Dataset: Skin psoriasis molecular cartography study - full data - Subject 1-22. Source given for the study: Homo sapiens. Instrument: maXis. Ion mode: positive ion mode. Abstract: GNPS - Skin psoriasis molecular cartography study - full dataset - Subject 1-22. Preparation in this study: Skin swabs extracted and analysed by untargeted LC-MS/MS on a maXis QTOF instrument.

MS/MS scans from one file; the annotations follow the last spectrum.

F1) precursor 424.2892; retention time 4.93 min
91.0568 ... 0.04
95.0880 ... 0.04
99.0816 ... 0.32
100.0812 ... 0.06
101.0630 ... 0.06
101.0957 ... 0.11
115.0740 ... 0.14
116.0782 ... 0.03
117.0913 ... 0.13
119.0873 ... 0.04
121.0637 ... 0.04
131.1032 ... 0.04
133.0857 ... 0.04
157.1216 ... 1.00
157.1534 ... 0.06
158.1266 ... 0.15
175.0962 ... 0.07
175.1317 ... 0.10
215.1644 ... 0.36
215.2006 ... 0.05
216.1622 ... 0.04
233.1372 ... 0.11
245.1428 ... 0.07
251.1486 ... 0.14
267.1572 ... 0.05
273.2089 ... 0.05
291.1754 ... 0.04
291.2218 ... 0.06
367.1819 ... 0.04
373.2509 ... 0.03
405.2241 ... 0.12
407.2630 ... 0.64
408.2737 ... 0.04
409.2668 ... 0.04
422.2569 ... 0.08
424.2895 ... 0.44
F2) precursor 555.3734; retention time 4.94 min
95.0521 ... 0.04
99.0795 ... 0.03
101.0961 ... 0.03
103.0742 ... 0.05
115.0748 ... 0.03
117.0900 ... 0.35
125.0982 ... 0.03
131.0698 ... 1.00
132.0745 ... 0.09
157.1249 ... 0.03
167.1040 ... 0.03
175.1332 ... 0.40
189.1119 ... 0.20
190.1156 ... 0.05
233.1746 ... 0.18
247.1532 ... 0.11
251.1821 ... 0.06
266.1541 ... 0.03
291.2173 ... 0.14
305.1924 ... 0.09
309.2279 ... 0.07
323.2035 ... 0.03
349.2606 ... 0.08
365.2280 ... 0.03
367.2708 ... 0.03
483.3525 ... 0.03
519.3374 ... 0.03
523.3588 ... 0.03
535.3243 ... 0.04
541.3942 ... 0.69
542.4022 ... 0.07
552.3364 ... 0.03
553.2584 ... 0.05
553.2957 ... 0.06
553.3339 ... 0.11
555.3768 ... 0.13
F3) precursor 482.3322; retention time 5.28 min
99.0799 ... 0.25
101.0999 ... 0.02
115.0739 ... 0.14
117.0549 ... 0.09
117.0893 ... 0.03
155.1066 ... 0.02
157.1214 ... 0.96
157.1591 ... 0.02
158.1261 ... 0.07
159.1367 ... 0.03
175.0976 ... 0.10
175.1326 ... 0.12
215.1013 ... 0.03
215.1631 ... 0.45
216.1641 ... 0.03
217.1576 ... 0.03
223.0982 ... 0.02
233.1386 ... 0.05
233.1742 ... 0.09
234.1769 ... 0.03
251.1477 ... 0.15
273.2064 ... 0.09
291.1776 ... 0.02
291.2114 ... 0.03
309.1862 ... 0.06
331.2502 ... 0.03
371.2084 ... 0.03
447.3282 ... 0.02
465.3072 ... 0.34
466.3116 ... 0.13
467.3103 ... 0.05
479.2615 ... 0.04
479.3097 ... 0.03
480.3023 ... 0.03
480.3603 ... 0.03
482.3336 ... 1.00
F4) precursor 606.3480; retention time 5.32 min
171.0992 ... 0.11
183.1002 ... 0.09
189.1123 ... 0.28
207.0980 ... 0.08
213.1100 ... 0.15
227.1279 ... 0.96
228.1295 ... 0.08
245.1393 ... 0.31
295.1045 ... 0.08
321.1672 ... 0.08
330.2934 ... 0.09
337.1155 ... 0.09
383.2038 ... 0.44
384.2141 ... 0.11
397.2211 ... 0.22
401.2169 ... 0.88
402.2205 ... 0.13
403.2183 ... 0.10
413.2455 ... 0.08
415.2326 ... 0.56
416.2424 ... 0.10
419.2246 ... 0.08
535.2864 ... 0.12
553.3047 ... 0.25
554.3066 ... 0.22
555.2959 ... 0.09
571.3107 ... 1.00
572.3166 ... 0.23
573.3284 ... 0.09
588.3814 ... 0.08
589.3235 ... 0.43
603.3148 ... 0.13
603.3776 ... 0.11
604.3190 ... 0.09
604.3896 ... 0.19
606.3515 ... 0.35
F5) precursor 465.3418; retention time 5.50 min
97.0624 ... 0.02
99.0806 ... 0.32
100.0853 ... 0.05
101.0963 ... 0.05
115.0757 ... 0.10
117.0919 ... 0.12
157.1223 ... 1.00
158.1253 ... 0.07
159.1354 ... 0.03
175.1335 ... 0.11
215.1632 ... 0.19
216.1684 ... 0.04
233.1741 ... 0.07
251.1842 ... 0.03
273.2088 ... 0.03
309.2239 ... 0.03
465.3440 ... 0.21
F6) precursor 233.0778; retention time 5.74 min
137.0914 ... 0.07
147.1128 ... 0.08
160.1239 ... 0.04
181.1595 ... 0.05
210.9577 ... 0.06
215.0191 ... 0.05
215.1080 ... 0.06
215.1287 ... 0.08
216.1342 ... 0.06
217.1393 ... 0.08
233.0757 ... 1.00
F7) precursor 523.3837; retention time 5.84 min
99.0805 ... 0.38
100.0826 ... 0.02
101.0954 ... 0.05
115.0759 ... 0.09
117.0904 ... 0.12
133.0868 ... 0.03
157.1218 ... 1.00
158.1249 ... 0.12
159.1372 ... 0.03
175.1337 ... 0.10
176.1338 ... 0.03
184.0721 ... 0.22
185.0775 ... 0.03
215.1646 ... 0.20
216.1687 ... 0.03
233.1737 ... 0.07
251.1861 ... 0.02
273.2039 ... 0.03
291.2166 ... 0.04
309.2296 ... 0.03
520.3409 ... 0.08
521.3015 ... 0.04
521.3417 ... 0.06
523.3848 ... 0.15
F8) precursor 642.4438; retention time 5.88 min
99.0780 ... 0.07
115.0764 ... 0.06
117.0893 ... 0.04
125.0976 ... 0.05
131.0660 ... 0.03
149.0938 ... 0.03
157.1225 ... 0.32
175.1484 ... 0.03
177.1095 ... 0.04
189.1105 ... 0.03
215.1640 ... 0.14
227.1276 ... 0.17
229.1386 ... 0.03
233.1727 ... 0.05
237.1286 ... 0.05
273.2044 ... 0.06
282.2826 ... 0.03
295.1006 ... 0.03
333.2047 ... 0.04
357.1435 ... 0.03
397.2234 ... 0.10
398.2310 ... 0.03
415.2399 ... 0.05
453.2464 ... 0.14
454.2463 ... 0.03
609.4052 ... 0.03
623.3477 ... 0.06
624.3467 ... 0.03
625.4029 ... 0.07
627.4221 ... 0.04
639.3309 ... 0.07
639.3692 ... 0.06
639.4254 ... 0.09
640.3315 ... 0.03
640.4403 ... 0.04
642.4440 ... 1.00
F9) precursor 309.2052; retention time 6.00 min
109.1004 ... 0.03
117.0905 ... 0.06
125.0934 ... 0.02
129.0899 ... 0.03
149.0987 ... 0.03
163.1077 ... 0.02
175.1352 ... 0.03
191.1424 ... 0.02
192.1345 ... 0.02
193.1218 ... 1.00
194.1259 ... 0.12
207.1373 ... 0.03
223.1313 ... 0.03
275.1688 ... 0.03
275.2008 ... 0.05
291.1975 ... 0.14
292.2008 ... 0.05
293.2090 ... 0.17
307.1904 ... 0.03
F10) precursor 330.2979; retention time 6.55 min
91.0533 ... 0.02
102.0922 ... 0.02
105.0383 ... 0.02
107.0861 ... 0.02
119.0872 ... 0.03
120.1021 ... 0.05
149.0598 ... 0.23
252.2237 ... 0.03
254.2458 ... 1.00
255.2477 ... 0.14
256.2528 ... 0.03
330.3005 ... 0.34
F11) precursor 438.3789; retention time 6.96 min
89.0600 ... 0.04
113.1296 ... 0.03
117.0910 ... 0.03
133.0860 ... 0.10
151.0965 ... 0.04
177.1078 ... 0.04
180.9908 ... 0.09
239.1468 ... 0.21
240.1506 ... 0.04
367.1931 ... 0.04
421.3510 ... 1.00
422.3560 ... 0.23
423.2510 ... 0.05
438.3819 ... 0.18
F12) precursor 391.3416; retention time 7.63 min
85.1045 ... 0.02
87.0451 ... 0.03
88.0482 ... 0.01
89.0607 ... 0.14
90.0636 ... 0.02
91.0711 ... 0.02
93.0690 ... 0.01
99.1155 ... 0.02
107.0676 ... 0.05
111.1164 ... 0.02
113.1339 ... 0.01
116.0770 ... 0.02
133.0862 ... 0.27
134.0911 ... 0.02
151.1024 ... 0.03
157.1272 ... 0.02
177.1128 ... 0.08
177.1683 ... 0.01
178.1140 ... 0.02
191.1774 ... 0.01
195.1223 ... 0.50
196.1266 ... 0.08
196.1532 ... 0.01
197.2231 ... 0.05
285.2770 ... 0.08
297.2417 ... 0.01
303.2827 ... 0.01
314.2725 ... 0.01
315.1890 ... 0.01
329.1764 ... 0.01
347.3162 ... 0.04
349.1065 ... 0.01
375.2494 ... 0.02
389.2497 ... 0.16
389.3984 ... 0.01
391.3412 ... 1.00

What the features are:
F1 (424.2892): Ion C20H42NO8+, likely [M+NH4]+ of C20H38O8; structure open.
F2 (555.3734): Fragments: 189.1119 C9H17O4+, 175.1332 C9H19O3+, 131.0698 C6H11O3+, 117.0900 C6H13O2+. Ion C27H55O11+, likely [M+H]+ of C27H54O11; structure open.
Possible structures for C27H54O11 [M+H]+ (probability): 0.11 CC(O)COC(C)COC(C)COC(C)COC(C)COC(C)COC(C)COC(C)COCCC(=O)O; 0.05 CC(O)COC(C)COC(C)COC(C)COC(C)COC(C)COC(C)COC(C)COC(C)C(=O)O (in silico); 0.04 CC(O)COC(C)COC(C)COC(C)C(=O)OC(C)COC(C)COC(C)COC(C)COC(C)CO; 0.80 not listed
F3 (482.3322): Ion C23H48NO9+, likely [M+NH4]+ of C23H44O9; structure open.
Possible structures for C23H44O9 [M+NH4]+ (probability): 0.11 C=CCOCC(C)OCC(C)OCC(C)OCC(C)OCC(C)OCC(C)OCC(=O)O (in silico); 0.89 not listed
F4 (606.3480): Peaks explained: 571.3107 C29H47O11+, 415.2326 C21H35O8+, 401.2169 C20H33O8+, 227.1279 C12H19O4+. Ion formula C29H52NO12+; adduct and structure open. Likely class: Glycerolipids.
F5 (465.3418): Ion C24H49O8+, likely [M+H]+ of C24H48O8; structure open.
Possible structures for C24H48O8 [M+H]+ (probability): 0.16 C=CCOCC(C)OCC(C)OCC(C)OCC(C)OCC(C)OCC(C)OCC(C)O (in silico); 0.03 CCC(C)(C)C(=O)OCC(C)OCC(C)OCC(C)OCC(C)OCC(C)OCC(C)O; 0.81 not listed
F6 (233.0778): Unknown.
F7 (523.3837): Fragments: 157.1218 C9H17O2+, 99.0805 C6H11O+. Ion C27H55O9+, likely [M+H]+ of C27H54O9; structure open.
Possible structures for C27H54O9 [M+H]+ (probability): 0.14 C=CCOCC(C)OCC(C)OCC(C)OCC(C)OCC(C)OCC(C)OCC(C)OCC(C)O (in silico); 0.04 C=CCOC(C)COC(C)COC(C)COC(C)COC(C)COC(C)COC(C)COC(C)CO (in silico); 0.82 not listed
F8 (642.4438): Unknown.
F9 (309.2052): Ion formula C18H29O4+; adduct and structure open.
F10 (330.2979): Ion C19H40NO3+, likely [M+H]+ of C19H39NO3; structure open. Likely class: Fatty Acyls.
F11 (438.3789): Main product ions: 421.3510 C23H49O6+, 239.1468 C10H23O6+. Ion C23H52NO6+, likely [M+NH4]+ of C23H48O6; structure open. Likely class: Organooxygen compounds.
Possible structures for C23H48O6 [M+NH4]+ (probability): 0.37 2-[2-[2-[2-(2-tridecoxyethoxy)ethoxy]ethoxy]ethoxy]ethanol, CCCCCCCCCCCCCOCCOCCOCCOCCOCCO; 0.03 CCCCCCCCCCC(C)COCCOCCOCCOCCOCCO (in silico); 0.60 not listed
F12 (391.3416): Ion C22H47O5+, likely [M+H]+ of C22H46O5; structure open. Likely class: Organooxygen compounds.
Possible structures for C22H46O5 [M+H]+ (probability): 0.48 2-[2-[2-(2-tetradecoxyethoxy)ethoxy]ethoxy]ethanol, CCCCCCCCCCCCCCOCCOCCOCCOCCO; 0.52 not listed
